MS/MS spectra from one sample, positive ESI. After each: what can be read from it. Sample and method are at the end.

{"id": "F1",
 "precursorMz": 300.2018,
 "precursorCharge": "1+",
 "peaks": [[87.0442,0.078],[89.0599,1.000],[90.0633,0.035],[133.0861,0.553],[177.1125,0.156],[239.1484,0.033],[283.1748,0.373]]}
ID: C12H26O7, seen as [M+NH4]+; assigned to Hexaethylene glycol, OCCOCCOCCOCCOCCOCCO. Class: Organooxygen compounds. (p = 0.93). RT = 0.2 min.
Chance of each structure for C12H26O7 [M+NH4]+: 93% Hexaethylene glycol, OCCOCCOCCOCCOCCOCCO; 7% something else
Peak formulas, by exact mass: m/z 87.0442 C4H7O2+; m/z 89.0599 C4H9O2+ (piece *CCOCCO); m/z 133.0861 C6H13O3+ (piece *CCOCCOCCO); m/z 283.1748 C12H27O7+

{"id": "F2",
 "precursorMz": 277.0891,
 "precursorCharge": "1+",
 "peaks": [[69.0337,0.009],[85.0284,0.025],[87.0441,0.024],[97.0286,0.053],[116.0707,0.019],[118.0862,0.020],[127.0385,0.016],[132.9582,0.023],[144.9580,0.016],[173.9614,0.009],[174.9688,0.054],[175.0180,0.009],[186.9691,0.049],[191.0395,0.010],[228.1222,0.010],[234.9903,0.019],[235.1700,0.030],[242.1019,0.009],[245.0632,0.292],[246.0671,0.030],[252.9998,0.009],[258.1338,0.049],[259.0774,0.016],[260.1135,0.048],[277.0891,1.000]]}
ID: Likely formula C9H18O8 ([M+Na]+, ion C9H18NaO8+). (p = 0.91). RT = 0.3 min.
Chance of each structure for C9H18O8 [M+Na]+: 10% 2-methoxy-6-(1,2,3-trihydroxypropyl)oxane-3,4,5-triol, COC1OC(C(O)C(O)CO)C(O)C(O)C1O; 5% COC1(CO)OC(C(O)CO)C(O)C(O)C1O (in silico); 85% something else
Peak formulas, by exact mass: m/z 85.0284 C4H5O2+; m/z 87.0441 C4H7O2+; m/z 97.0286 C5H5O2+; m/z 127.0385 C6H7O3+; m/z 245.0632 C8H14NaO7+; m/z 259.0774 C9H16NaO7+; m/z 277.0891 precursor

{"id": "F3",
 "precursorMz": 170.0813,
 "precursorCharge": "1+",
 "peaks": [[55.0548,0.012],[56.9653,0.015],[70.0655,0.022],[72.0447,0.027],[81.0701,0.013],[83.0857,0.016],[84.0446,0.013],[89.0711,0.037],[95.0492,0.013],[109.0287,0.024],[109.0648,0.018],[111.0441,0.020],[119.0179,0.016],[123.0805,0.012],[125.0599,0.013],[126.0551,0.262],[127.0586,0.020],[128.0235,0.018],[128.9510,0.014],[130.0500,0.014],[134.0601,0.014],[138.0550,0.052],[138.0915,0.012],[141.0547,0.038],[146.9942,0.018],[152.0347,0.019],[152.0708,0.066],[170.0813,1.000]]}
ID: The ion is C8H12NO3+. (p = 0.99). RT = 0.4 min.
Peak formulas, by exact mass: m/z 55.0548 C4H7+; m/z 70.0655 C4H8N+; m/z 72.0447 C3H6NO+; m/z 81.0701 C6H9+; m/z 83.0857 C6H11+; m/z 84.0446 C4H6NO+; m/z 95.0492 C6H7O+; m/z 109.0287 C6H5O2+; m/z 109.0648 C7H9O+; m/z 111.0441 C6H7O2+; m/z 125.0599 C7H9O2+; m/z 126.0551 C6H8NO2+; m/z 130.0500 C5H8NO3+; m/z 134.0601 C8H8NO+; m/z 138.0550 C7H8NO2+; m/z 141.0547 C7H9O3+; m/z 152.0708 C8H10NO2+; m/z 170.0813 precursor

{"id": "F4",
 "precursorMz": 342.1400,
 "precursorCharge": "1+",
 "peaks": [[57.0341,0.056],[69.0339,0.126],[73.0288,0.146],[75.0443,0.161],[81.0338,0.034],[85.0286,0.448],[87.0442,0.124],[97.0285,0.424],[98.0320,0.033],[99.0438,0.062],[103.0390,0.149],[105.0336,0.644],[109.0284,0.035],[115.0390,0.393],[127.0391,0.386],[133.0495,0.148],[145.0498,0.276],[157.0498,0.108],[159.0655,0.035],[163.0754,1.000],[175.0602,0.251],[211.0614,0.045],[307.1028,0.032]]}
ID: Likely formula C12H20O10 ([M+NH4]+, ion C12H24NO10+). (p = 0.97). RT = 0.4 min.
Peak formulas, by exact mass: m/z 57.0341 C3H5O+; m/z 69.0339 C4H5O+; m/z 73.0288 C3H5O2+; m/z 75.0443 C3H7O2+; m/z 85.0286 C4H5O2+; m/z 87.0442 C4H7O2+; m/z 97.0285 C5H5O2+; m/z 99.0438 C5H7O2+; m/z 103.0390 C4H7O3+; m/z 105.0336 C7H5O+; m/z 115.0390 C5H7O3+; m/z 127.0391 C6H7O3+; m/z 133.0495 C5H9O4+; m/z 145.0498 C6H9O4+; m/z 157.0498 C7H9O4+; m/z 163.0754 C10H11O2+; m/z 175.0602 C7H11O5+; m/z 211.0614 C10H11O5+

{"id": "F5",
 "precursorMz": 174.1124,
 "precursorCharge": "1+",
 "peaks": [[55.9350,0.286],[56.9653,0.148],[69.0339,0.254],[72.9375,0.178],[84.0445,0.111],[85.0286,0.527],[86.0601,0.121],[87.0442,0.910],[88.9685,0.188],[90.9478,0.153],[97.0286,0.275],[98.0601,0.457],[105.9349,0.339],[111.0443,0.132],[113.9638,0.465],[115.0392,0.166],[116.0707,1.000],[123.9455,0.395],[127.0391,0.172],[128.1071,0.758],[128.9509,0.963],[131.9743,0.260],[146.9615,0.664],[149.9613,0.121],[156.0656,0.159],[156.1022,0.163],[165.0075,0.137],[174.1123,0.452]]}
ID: Likely formula C8H15NO3 ([M+H]+, ion C8H16NO3+). (p = 0.93). RT = 0.4 min.
Peak formulas, by exact mass: m/z 69.0339 C4H5O+; m/z 84.0445 C4H6NO+; m/z 85.0286 C4H5O2+; m/z 86.0601 C4H8NO+; m/z 87.0442 C4H7O2+; m/z 97.0286 C5H5O2+; m/z 98.0601 C5H8NO+; m/z 111.0443 C6H7O2+; m/z 115.0392 C5H7O3+; m/z 116.0707 C5H10NO2+; m/z 128.1071 C7H14NO+; m/z 156.1022 C8H14NO2+; m/z 174.1123 precursor

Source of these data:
Sample origin: Homo sapiens
MS platform: Q Exactive
Sample: method: C18 reverse phase, positive ESI, Q Exactive; extract: ethanol-water (9:1); time: day 8; material: feces
Tags: SEED, untargeted metabolomics, fecal
MassIVE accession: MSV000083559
